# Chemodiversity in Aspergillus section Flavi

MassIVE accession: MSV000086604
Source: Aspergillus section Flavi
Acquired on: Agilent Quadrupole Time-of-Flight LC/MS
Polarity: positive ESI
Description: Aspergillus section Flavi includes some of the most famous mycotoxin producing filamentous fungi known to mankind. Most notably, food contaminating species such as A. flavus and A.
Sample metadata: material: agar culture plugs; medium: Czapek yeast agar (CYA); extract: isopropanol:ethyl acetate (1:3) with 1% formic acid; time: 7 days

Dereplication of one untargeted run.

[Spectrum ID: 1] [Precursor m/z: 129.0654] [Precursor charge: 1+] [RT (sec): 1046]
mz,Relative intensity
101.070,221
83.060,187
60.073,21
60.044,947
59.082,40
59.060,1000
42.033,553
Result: Composition C5H9N2O2+; not identified further.
Fragment ions: 42.033 C2H4N+ loss of C3H5NO2 | 59.060 C2H7N2+ loss of C3H2O2 | 60.044 C2H6NO+ loss of C3H3NO | 83.060 C4H7N2+ loss of CH2O2 | 101.070 C4H9N2O+ loss of CO

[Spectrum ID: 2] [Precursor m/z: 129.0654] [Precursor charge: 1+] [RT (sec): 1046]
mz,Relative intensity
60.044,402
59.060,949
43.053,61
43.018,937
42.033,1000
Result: Composition C5H9N2O2+; not identified further.
Fragment ions: 42.033 C2H4N+ loss of C3H5NO2 | 43.018 C2H3O+ loss of C3H6N2O | 59.060 C2H7N2+ loss of C3H2O2 | 60.044 C2H6NO+ loss of C3H3NO

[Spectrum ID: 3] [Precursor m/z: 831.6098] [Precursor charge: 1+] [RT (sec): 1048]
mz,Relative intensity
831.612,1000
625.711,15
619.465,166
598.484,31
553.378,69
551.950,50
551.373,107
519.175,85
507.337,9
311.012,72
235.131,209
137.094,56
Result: Not annotated.

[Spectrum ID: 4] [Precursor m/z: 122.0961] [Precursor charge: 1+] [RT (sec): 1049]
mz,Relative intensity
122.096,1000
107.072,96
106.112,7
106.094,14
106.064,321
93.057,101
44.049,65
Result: Likely formula C8H11N ([M+H]+, ion C8H12N+).
Ranked candidates for C8H11N [M+H]+: N,N-Dimethylaniline, CN(C)c1ccccc1 (47%) | 5-Ethyl-2-methylpyridine, CCc1ccc(C)nc1 (4%) | other (49%)
Fragment ions: 44.049 C2H6N+ loss of C6H6 | 93.057 C6H7N+• | 106.064 C7H8N+ loss of CH4 | 107.072 C7H9N+• | 122.096 C8H12N+ (precursor)

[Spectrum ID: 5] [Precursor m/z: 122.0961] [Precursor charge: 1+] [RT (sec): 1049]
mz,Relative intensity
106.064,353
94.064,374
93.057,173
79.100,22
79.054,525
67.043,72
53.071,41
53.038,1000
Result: Composition C8H12N+; not identified further.
Fragment ions: 53.038 C4H5+ loss of C4H7N | 79.054 C6H7+ loss of C2H5N | 93.057 C6H7N+•

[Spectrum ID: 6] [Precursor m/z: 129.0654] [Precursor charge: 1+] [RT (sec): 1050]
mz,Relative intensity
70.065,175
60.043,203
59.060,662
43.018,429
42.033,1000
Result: Composition C5H9N2O2+; not identified further.
Fragment ions: 42.033 C2H4N+ loss of C3H5NO2 | 43.018 C2H3O+ loss of C3H6N2O | 59.060 C2H7N2+ loss of C3H2O2 | 60.043 C2H6NO+ loss of C3H3NO | 70.065 C4H8N+ loss of CHNO2

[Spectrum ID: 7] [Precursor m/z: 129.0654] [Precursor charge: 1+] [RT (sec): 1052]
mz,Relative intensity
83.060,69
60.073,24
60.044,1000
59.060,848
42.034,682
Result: Composition C5H9N2O2+; not identified further.
Fragment ions: 42.034 C2H4N+ loss of C3H5NO2 | 59.060 C2H7N2+ loss of C3H2O2 | 60.044 C2H6NO+ loss of C3H3NO | 83.060 C4H7N2+ loss of CH2O2

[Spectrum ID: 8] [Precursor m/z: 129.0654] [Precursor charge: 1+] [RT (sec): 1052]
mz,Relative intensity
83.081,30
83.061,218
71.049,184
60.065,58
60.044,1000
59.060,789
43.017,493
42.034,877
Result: Composition C5H9N2O2+; not identified further.
Fragment ions: 42.034 C2H4N+ loss of C3H5NO2 | 43.017 C2H3O+ loss of C3H6N2O | 59.060 C2H7N2+ loss of C3H2O2 | 60.044 C2H6NO+ loss of C3H3NO | 71.049 C4H7O+ loss of CH2N2O

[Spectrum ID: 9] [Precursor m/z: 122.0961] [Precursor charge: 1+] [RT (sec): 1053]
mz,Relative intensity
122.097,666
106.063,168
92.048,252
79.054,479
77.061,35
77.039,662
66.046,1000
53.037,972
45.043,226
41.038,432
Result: Composition C8H12N+; not identified further. Class: Pyridines and derivatives.
Fragment ions: 41.038 C3H5+ loss of C5H7N | 77.039 C6H5+ loss of C2H7N | 79.054 C6H7+ loss of C2H5N | 122.097 C8H12N+ (precursor)

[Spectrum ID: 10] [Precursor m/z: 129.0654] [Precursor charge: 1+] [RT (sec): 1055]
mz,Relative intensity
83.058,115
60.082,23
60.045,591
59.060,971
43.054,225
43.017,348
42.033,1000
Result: Composition C5H9N2O2+; not identified further.
Fragment ions: 42.033 C2H4N+ loss of C3H5NO2 | 43.017 C2H3O+ loss of C3H6N2O | 43.054 C3H7+ loss of C2H2N2O2 | 59.060 C2H7N2+ loss of C3H2O2 | 60.045 C2H6NO+ loss of C3H3NO

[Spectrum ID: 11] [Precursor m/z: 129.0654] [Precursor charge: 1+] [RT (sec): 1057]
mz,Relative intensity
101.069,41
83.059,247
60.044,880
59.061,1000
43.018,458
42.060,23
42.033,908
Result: Composition C5H9N2O2+; not identified further.
Fragment ions: 42.033 C2H4N+ loss of C3H5NO2 | 43.018 C2H3O+ loss of C3H6N2O | 59.061 C2H7N2+ loss of C3H2O2 | 60.044 C2H6NO+ loss of C3H3NO | 83.059 C4H7N2+ loss of CH2O2

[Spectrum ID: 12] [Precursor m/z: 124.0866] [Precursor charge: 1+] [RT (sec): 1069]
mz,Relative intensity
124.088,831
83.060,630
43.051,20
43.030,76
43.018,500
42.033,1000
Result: Composition C6H10N3+; not identified further. Class: Organonitrogen compounds.
Fragment ions: 42.033 C2H4N+ loss of C4H6N2 | 83.060 C4H7N2+ loss of C2H3N | 124.088 C6H10N3+ (precursor)

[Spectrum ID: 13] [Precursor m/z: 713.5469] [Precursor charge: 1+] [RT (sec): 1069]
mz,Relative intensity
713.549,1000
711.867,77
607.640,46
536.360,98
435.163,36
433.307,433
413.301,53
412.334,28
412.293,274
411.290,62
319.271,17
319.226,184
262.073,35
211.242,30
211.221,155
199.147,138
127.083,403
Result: No annotation.

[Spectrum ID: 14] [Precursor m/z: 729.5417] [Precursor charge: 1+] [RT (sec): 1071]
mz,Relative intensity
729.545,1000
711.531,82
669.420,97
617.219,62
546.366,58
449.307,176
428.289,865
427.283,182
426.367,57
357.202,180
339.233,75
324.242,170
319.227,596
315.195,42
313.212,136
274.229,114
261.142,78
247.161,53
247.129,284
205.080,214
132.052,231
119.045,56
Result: No annotation.

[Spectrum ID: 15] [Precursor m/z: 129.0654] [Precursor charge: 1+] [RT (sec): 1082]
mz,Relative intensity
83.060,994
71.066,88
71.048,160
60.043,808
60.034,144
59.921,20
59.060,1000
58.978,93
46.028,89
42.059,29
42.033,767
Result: Composition C5H9N2O2+; not identified further.
Fragment ions: 42.033 C2H4N+ loss of C3H5NO2 | 46.028 CH4NO+ loss of C4H5NO | 59.060 C2H7N2+ loss of C3H2O2 | 60.043 C2H6NO+ loss of C3H3NO | 71.048 C4H7O+ loss of CH2N2O | 83.060 C4H7N2+ loss of CH2O2

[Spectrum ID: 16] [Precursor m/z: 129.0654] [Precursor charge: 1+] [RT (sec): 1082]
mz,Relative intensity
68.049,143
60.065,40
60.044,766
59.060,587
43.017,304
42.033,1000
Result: Composition C5H9N2O2+; not identified further.
Fragment ions: 42.033 C2H4N+ loss of C3H5NO2 | 43.017 C2H3O+ loss of C3H6N2O | 59.060 C2H7N2+ loss of C3H2O2 | 60.044 C2H6NO+ loss of C3H3NO | 68.049 C4H6N+ loss of CH3NO2

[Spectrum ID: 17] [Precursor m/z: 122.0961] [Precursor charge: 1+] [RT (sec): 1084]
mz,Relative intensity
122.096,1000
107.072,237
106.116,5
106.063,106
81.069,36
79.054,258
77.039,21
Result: Likely formula C8H11N ([M+H]+, ion C8H12N+). Class: Pyridines and derivatives.
Ranked candidates for C8H11N [M+H]+: 2,4,6-Trimethylpyridine, Cc1cc(C)nc(C)c1 (48%) | 2,3,6-trimethylpyridine, Cc1ccc(C)c(C)n1 (6%) | other (46%)
Fragment ions: 77.039 C6H5+ loss of C2H7N | 79.054 C6H7+ loss of C2H5N | 81.069 C6H9+ loss of C2H3N | 107.072 C7H9N+• | 122.096 C8H12N+ (precursor)

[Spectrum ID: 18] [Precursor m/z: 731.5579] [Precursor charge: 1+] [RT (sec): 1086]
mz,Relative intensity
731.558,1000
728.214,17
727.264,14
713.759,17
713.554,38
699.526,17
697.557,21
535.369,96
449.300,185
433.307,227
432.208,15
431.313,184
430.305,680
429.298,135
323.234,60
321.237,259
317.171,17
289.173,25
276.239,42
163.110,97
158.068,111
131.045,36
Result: Unassigned.

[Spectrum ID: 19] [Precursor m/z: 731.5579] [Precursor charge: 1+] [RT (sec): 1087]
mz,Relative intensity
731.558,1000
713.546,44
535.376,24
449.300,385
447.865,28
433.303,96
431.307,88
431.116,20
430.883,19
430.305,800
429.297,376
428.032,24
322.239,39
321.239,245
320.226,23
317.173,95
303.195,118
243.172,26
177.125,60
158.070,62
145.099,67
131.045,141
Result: Unassigned.

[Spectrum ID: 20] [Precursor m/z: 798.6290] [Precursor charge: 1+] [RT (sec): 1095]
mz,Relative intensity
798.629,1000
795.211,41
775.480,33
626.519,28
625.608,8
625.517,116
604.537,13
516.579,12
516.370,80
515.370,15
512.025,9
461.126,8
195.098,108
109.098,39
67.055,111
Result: No annotation.
